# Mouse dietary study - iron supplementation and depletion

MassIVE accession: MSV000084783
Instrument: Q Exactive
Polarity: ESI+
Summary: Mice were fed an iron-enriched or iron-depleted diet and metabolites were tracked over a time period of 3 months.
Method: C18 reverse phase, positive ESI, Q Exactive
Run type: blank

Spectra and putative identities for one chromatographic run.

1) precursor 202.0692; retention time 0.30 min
strong (>30%): 143.0317 [C4H8NaO4+] 202.0689 [precursor]
medium (5-30%): 84.9604 112.0373 [C3H7NNaO2+] 113.0213 [C3H6NaO3+]
weak (<5%): 82.0267 84.0812 101.9509 114.0557 128.9511 129.1473 142.0491 156.9751 160.0605 166.0479 172.0576 172.9541 178.9567 178.9715 185.0923 187.9485 191.9894
ID: Ion C6H13NNaO5+, likely [M+Na]+ of C6H13NO5; structure open. Confidence 0.97.
Chance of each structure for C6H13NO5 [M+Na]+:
  30% Glucosamine, NC1C(O)OC(CO)C(O)C1O
  10% 2-amino-3,4,5,6-tetrahydroxyhexanal, NC(C=O)C(O)C(O)C(O)CO
  3% 6-iminohexane-1,2,3,4,5-pentol, N=CC(O)C(O)C(O)C(O)CO
  57% something else

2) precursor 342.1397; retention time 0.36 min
strong (>30%): 85.0291 [C4H5O2+] 97.0291 [C5H5O2+] 127.0393 [C6H7O3+] 144.0657 145.0497 [C6H9O4+] 162.0763 [C6H12NO4+]
medium (5-30%): 81.0342 [C5H5O+] 84.0452 84.0815 96.0450 99.0447 [C5H7O2+] 109.0288 [C6H5O2+] 110.0716 112.0511 126.0555 180.0869 [C6H14NO5+] 241.0709 [C11H13O6+] 253.0714 [C12H13O6+] 271.0815 [C12H15O7+] 289.0919 [C12H17O8+] 306.1205 [C12H20NO8+] 324.1305 [C12H22NO9+]
ID: The ion is C12H24NO10+. Confidence 1.00.

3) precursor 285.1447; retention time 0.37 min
strong (>30%): 185.0924 [C8H13N2O3+] 285.1447 [precursor]
medium (5-30%): 101.0603 [C5H9O2+] 149.0712 [C8H9N2O+] 167.0819 [C8H11N2O2+]
weak (<5%): 83.0498 [C5H7O+] 84.0815 [C5H10N+] 89.0429 97.0290 [C5H5O2+] 110.0718 123.0557 [C6H7N2O+] 124.0396 [C6H6NO2+] 130.0868 [C6H12NO2+] 137.0713 [C7H9N2O+] 144.0657 [C6H10NO3+] 152.0567 [C4H10NO5+] 155.0820 [C7H11N2O2+] 156.0653 [C7H10NO3+] 225.1236 [C11H17N2O3+] 244.0793 255.1346 [C12H19N2O4+] 267.1070
ID: Formula C13H20N2O5 ([M+H]+), rings plus double bonds: 5. No structure assigned.

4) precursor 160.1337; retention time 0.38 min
strong (>30%): 101.0603 [C5H9O2+] 160.1334 [precursor]
medium (5-30%): 113.9641
weak (<5%): 83.0499 [C5H7O+] 90.9483 96.0450 96.0814 [C6H10N+] 97.9692 98.9761 100.0763 [C5H10NO+] 102.0918 110.0093 114.0555 114.0918 [C6H12NO+] 116.0476 116.9978 124.0759 128.0196 131.9744 141.9589 142.0503 142.0867
ID: The ion is C8H18NO2+. Confidence 0.99.

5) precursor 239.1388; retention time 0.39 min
strong (>30%): 101.0603 [C5H9O2+] 139.0869 [C7H11N2O+] 239.1389 [precursor]
medium (5-30%): 83.0498 [C5H7O+] 84.0814 [C5H10N+] 109.0767 [C6H9N2+] 121.0765 [C7H9N2+] 123.0556 [C6H7N2O+] 124.0594
weak (<5%): 86.0971 [C5H12N+] 98.9759 110.0604 [C6H8NO+] 110.0717 111.0448 [C6H7O2+] 129.0550 [C6H9O3+] 130.0864 [C6H12NO2+] 136.0759 [C8H10NO+] 172.9522 193.0028 195.0745 197.0293 221.0534
ID: The ion is C12H19N2O3+. Confidence 0.97.

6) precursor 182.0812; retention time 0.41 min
strong (>30%): 123.0445 [C7H7O2+] 136.0760 [C8H10NO+] 165.0549 [C9H9O3+]
medium (5-30%): 91.0549 [C7H7+] 119.0496 [C8H7O+] 147.0443 [C9H7O2+] 182.0808 [precursor]
weak (<5%): 87.0447 88.0223 95.0496 [C6H7O+] 96.9726 105.9353 105.9634 112.9673 137.0458 158.9726 159.0136 164.0702
ID: C9H11NO3, seen as [M+H]+. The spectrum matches Tyrosine, C(N)(Cc1ccc(O)cc1)C(=O)O (MSI level 2). (Organic acids and derivatives / Carboxylic acids and derivatives)

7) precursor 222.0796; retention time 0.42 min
strong (>30%): 128.0709 [C6H10NO2+] 133.0321 [C5H9O2S+] 176.0742 [C7H14NO2S+]
medium (5-30%): 88.0400 [C3H6NO2+] 102.0555 [C4H8NO2+] 126.0554 [C6H8NO2+] 130.0688 [C6H12NS+] 138.0552 [C7H8NO2+] 162.0585 [C6H12NO2S+] 222.0795 [precursor]
weak (<5%): 75.0274 82.0658 [C5H8N+] 84.0450 87.0270 110.0604 [C6H8NO+] 114.0554 144.0659 [C6H10NO3+] 158.0641 168.0657 174.0763 186.0763 [C8H12NO4+] 204.0871
ID: Ion C8H16NO4S+, likely [M+H]+ of C8H15NO4S; structure open. Class: Carboxylic acids and derivatives. Confidence 0.99.
Chance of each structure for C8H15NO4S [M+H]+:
  49% 2-(1-carboxyethylamino)-4-methylsulfanylbutanoic acid, CSCCC(NC(C)C(=O)O)C(=O)O
  51% something else

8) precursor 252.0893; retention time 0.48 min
strong (>30%): 133.0321 [C5H9O2S+] 136.0621 158.0814 [C7H12NO3+] 188.0744 [C8H14NO2S+] 206.0848 [C8H16NO3S+] 252.0899 [precursor]
medium (5-30%): 84.0815 [C5H10N+] 87.0271 [C4H7S+] 102.0555 [C4H8NO2+] 112.0759 [C6H10NO+] 114.0554 [C5H8NO2+] 120.0037 140.0710 [C7H10NO2+] 234.0438 234.1335
weak (<5%): 88.0402 130.0867 [C6H12NO2+] 132.0656 142.0689 [C7H12NS+] 162.0585 174.0233 234.0781
ID: Ion C9H18NO5S+, likely [M+H]+ of C9H17NO5S; structure open. Class: Carboxylic acids and derivatives. Confidence 0.97.
Chance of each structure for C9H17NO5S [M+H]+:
  15% CSCCC(NC(C(=O)O)C(C)O)C(=O)O (in silico)
  6% CSCCC(NC(CCO)C(=O)O)C(=O)O (in silico)
  79% something else

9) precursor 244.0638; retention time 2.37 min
strong (>30%): 133.0321 [C5H9O2S+]
medium (5-30%): 87.0270 [C4H7S+] 126.0226 [C2H8NO3S+] 244.0634 [precursor]
weak (<5%): 75.0270 85.0293 91.0552 105.0010 105.0375 107.9668 112.0397
ID: Best formula C10H13NO4S as [M+H]+; not identified further.

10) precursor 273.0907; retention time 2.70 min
strong (>30%): 161.0712 [C9H9N2O+] 273.0906 [precursor]
medium (5-30%): 106.0656 [C7H8N+] 133.0320 [C5H9O2S+] 179.0819 [C9H11N2O2+] 209.0744 [C10H13N2OS+]
weak (<5%): 84.0816 86.0973 87.0269 90.9773 102.9032 128.0714 156.0859 163.0871 195.0757 227.0841 255.0803 [C11H15N2O3S+]
ID: Ion C11H17N2O4S+, likely [M+H]+ of C11H16N2O4S; structure open. Class: Carboxylic acids and derivatives. Confidence 0.83.

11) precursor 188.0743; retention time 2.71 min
strong (>30%): 84.0815 [C5H10N+] 142.0688 [C7H12NS+] 188.0743 [precursor]
medium (5-30%): 86.0066 [C3H4NS+] 86.9906 [C3H3OS+] 105.0011 [C3H5O2S+]
weak (<5%): 84.9605 88.8965 96.0809 100.0220 113.9639 124.9748
ID: Ion C8H14NO2S+, likely [M+H]+ of C8H13NO2S; structure open. Class: Carboxylic acids and derivatives. Confidence 0.89.
Chance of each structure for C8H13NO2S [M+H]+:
  34% 2-butan-2-yl-4,5-dihydro-1,3-thiazole-4-carboxylic acid, CCC(C)C1=NC(C(=O)O)CS1
  11% CCCCC1=NC(C(=O)O)CS1 (in silico)
  55% something else

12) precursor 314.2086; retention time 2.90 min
strong (>30%): 116.0711 [C5H10NO2+] 199.1444 [C10H19N2O2+]
medium (5-30%): 100.0762 [C5H10NO+] 153.1389 [C9H17N2+] 182.1176 [C10H16NO2+] 215.1395 [C10H19N2O3+] 314.2080 [precursor]
weak (<5%): 83.0497 84.0813 85.0437 89.0604 103.0394 [C4H7O3+] 122.0880 133.0870 154.1230 [C9H16NO+] 156.1027 181.1340 239.8376 273.0840 297.1505 297.1815 [C15H25N2O4+] 308.8701
ID: Ion C15H28N3O4+, likely [M+H]+ of C15H27N3O4; structure open. Class: Carboxylic acids and derivatives. Confidence 0.99.

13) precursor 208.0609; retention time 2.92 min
strong (>30%): 84.9604 162.0552 [C9H8NO2+]
medium (5-30%): 102.9708 125.9866 143.9970 190.0501 [C10H8NO3+]
weak (<5%): 120.9812 162.0096 208.0606 [precursor]
ID: Ion C10H10NO4+, likely [M+H]+ of C10H9NO4; structure open. Confidence 0.95.
Chance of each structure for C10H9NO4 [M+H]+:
  9% 2-(6-hydroxy-2-oxo-1,3-dihydroindol-3-yl)acetic acid, O=C(O)CC1C(=O)Nc2cc(O)ccc21
  6% 2-(7-hydroxy-2-oxo-1,3-dihydroindol-3-yl)acetic acid, O=C(O)CC1C(=O)Nc2c(O)cccc21
  4% 2-(5-hydroxy-2-oxo-1,3-dihydroindol-3-yl)acetic acid, O=C(O)CC1C(=O)Nc2ccc(O)cc21 (in silico)
  3% 2-(5,6-dihydroxy-1H-indol-3-yl)acetic acid, O=C(O)Cc1c[nH]c2cc(O)c(O)cc12
  78% something else

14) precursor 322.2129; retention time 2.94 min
strong (>30%): 322.2128 [precursor]
medium (5-30%): 151.1231 [C9H15N2+] 235.1807 [C14H23N2O+] 278.2231 [C16H28N3O+] 280.2027 [C15H26N3O2+]
weak (<5%): 84.0812 [C5H10N+] 86.0969 [C5H12N+] 117.8343 206.1170 234.1967 [C14H24N3+] 236.2120 [C14H26N3+] 276.2073 [C16H26N3O+] 304.2020 [C17H26N3O2+]
ID: Ion formula probably C17H28N3O3+. Confidence 0.77.
Chance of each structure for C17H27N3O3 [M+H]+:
  16% CC(=O)NC(CCCCNCCCCc1cccnc1)C(=O)O (in silico)
  84% something else

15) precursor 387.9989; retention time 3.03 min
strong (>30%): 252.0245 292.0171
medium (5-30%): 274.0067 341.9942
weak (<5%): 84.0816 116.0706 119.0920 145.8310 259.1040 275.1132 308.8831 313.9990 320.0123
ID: Unknown.

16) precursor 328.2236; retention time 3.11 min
strong (>30%): 114.0918 [C6H12NO+] 116.0711 [C5H10NO2+] 196.1334 [C11H18NO2+] 213.1601 [C11H21N2O2+] 328.2233 [precursor]
medium (5-30%): 83.0500 [C5H7O+] 185.1652 [C10H21N2O+] 215.1395 [C10H19N2O3+] 264.0189 282.0288
weak (<5%): 86.0972 96.0817 168.1386 174.8145 238.0382 283.0571 287.0630 295.1716 308.8381 308.8737 308.9049
ID: Ion C16H30N3O4+, likely [M+H]+ of C16H29N3O4; structure open. Class: Carboxylic acids and derivatives. Confidence 0.97.
Chance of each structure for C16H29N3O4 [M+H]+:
  7% CC(C)C(NC(=O)CCCCCN)C(=O)N1CCCC1C(=O)O (in silico)
  4% Leu-Val-Pro, CC(C)CC(N)C(=O)NC(C(=O)N1CCCC1C(=O)O)C(C)C
  89% something else

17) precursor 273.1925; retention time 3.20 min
strong (>30%): 160.1083 [C6H14N3O2+] 214.1441 [C11H20NO3+] 273.1924 [precursor]
medium (5-30%): 86.0970 [C5H12N+] 100.0763 [C5H10NO+] 142.0976 [C6H12N3O+] 168.1386 [C10H18NO+] 206.0490 213.1599 [C11H21N2O2+] 250.0389 256.1653 268.0497
weak (<5%): 82.0658 96.9843 132.1022 167.1548 [C10H19N2+] 177.0233 210.1601 [C11H20N3O+] 211.1459 224.0600 254.8771 255.0771
ID: Ion C12H25N4O3+, likely [M+H]+ of C12H24N4O3; structure open. Class: Carboxylic acids and derivatives. Confidence 0.95.
Chance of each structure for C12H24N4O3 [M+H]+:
  18% CCC(C)C(NC(=O)CCCCNC(=N)N)C(=O)O (in silico)
  4% CC(C)CC(NC(=O)CCCCNC(=N)N)C(=O)O (in silico)
  78% something else

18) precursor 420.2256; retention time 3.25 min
strong (>30%): 100.0763 [C5H10NO+] 116.0711 [C5H10NO2+] 142.0977 [C6H12N3O+] 420.2251 [precursor]
medium (5-30%): 136.0761 [C8H10NO+] 160.1086 [C6H14N3O2+] 217.1337 [C13H17N2O+] 218.1180 [C13H16NO2+] 260.1391 288.1349 [C15H18N3O3+] 305.1622 [C15H21N4O3+] 323.1721 [C15H23N4O4+]
weak (<5%): 84.0815 99.0924 [C5H11N2+] 114.0552 [C5H8NO2+] 141.1139 [C6H13N4+] 147.0440 [C9H7O2+] 263.1389 264.1247 [C14H18NO4+] 277.1660 [C14H21N4O2+] 279.1351 [C14H19N2O4+] 361.1770 [C19H25N2O5+]
ID: Ion C20H30N5O5+, likely [M+H]+ of C20H29N5O5; structure open. Class: Carboxylic acids and derivatives. Confidence 0.93.
Chance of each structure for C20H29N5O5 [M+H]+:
  23% NC(N)=NCCCCC(=O)NC(Cc1ccc(O)cc1)C(=O)N1CCCC1C(=O)O (in silico)
  77% something else

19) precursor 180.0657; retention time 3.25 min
strong (>30%): 94.0658 [C6H8N+] 180.0658 [precursor]
medium (5-30%): 97.9919 136.0760 [C8H10NO+] 138.0552 [C7H8NO2+] 162.0552 [C9H8NO2+]
weak (<5%): 95.0498 116.0023 120.0448 [C7H6NO+] 152.0708
ID: [M+H]+ of 4-Acetamidobenzoic acid (C9H9NO3); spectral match. CC(=O)Nc1ccc(C(=O)O)cc1 No standard was run, so an isomer is possible. (Benzenoids > Benzene and substituted derivatives)

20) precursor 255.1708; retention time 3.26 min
strong (>30%): 255.1707 [precursor]
medium (5-30%): 219.1495 [C13H19N2O+] 237.1599 [C13H21N2O2+]
weak (<5%): 107.0604 108.0687 133.8781 191.1551 [C12H19N2+] 213.9221 237.1843
ID: Ion C13H23N2O3+, likely [M+H]+ of C13H22N2O3; structure open. Confidence 0.72.
Chance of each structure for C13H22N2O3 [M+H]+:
  11% O=C(O)CCCCCCCCC(O)c1cnc[nH]1 (in silico)
  89% something else

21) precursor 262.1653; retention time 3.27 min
strong (>30%): 90.9773 184.1335 [C10H18NO2+] 262.1651 [precursor]
medium (5-30%): 88.0400 [C3H6NO2+] 166.1228 [C10H16NO+] 182.1542 [C11H20NO+] 202.1445 [C10H20NO3+] 208.1330 [C12H18NO2+] 226.1439 [C12H20NO3+]
weak (<5%): 81.0706 93.0702 121.1014 138.1280 145.1015 149.0961 163.1119 173.0958 181.1219 191.1066 [C12H15O2+] 209.1180 220.9347 244.1550
ID: Ion C12H24NO5+, likely [M+H]+ of C12H23NO5; structure open. Confidence 0.95.

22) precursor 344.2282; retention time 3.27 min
strong (>30%): 89.0604 [C4H9O2+] 133.0862 [C6H13O3+] 327.2018 [C14H31O8+]
medium (5-30%): 86.0972 116.0711 177.1126 [C8H17O4+] 229.1548
weak (<5%): 81.9415 84.0817 84.8682 87.0446 107.0707 131.0705 195.1221 201.1237 221.1390 239.1478 282.2149 283.1753 308.8586 308.8885 336.1872
ID: heptaethylene glycol, OCCOCCOCCOCCOCCOCCOCCO; C14H30O8, [M+NH4]+. No standard was run. Class: Organooxygen compounds. Confidence 0.95.
Chance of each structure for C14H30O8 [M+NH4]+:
  95% heptaethylene glycol, OCCOCCOCCOCCOCCOCCOCCO
  5% something else

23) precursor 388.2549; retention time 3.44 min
strong (>30%): 89.0604 [C4H9O2+] 133.0862 [C6H13O3+] 371.2282 [C16H35O9+]
medium (5-30%): 177.1124 [C8H17O4+]
weak (<5%): 86.0972 87.0446 107.0707 116.0711 132.0661 221.1383 245.1497 283.1750 307.1804 308.8441 308.8759 327.2008 371.1812
ID: Octaethylene glycol, OCCOCCOCCOCCOCCOCCOCCOCCO; C16H34O9, [M+NH4]+. No standard was run. Class: Organooxygen compounds. Confidence 0.91.
Chance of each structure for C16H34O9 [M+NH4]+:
  91% Octaethylene glycol, OCCOCCOCCOCCOCCOCCOCCOCCO
  9% something else

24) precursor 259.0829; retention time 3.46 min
strong (>30%): 259.0830 [precursor]
medium (5-30%): 188.0822 [C10H10N3O+] 232.0721 [C11H10N3O3+]
weak (<5%): 82.0945 97.9481 170.0717 [C10H8N3+] 177.9566 214.0611 [C11H8N3O2+] 216.0778 [C11H10N3O2+] 231.0864 241.0723 [C12H9N4O2+]
ID: Ion C12H11N4O3+, likely [M+H]+ of C12H10N4O3; structure open. Confidence 0.98.
Chance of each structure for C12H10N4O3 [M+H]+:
  10% 8-methoxy-7-methyl-1H-benzo[g]pteridine-2,4-dione, COc1cc2nc3[nH]c(=O)[nH]c(=O)c3nc2cc1C
  7% 11-hydroxylumichrome, Cc1cc2nc3[nH]c(=O)[nH]c(=O)c3nc2cc1CO
  83% something else

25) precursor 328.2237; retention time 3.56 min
strong (>30%): 86.0971 [C5H12N+] 116.0710 [C5H10NO2+] 213.1600 [C11H21N2O2+] 229.1550 [C11H21N2O3+] 311.1606
medium (5-30%): 100.0763 [C5H10NO+] 124.0759 [C7H10NO+] 152.0710 [C8H10NO2+] 167.1547 [C10H19N2+] 170.0813 [C8H12NO3+] 196.1334 [C11H18NO2+] 197.0927 [C9H13N2O3+] 198.0762 [C9H12NO4+] 311.1950 328.2228 [precursor]
weak (<5%): 100.0401 [C4H6NO2+] 168.1390 [C10H18NO+] 180.0663 [C9H10NO3+] 195.1491 198.1128 215.1400 265.1554 [C14H21N2O3+]
ID: Ion C16H30N3O4+, likely [M+H]+ of C16H29N3O4; structure open. Class: Carboxylic acids and derivatives. Confidence 0.95.
Chance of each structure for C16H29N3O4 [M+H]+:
  15% Val-Leu-Pro, CC(C)CC(NC(=O)C(N)C(C)C)C(=O)N1CCCC1C(=O)O
  10% Val-Ile-Pro, CCC(C)C(NC(=O)C(N)C(C)C)C(=O)N1CCCC1C(=O)O
  5% Ile-Val-Pro, CCC(C)C(N)C(=O)NC(C(=O)N1CCCC1C(=O)O)C(C)C
  5% Leu-Val-Pro, CC(C)CC(N)C(=O)NC(C(=O)N1CCCC1C(=O)O)C(C)C
  65% something else
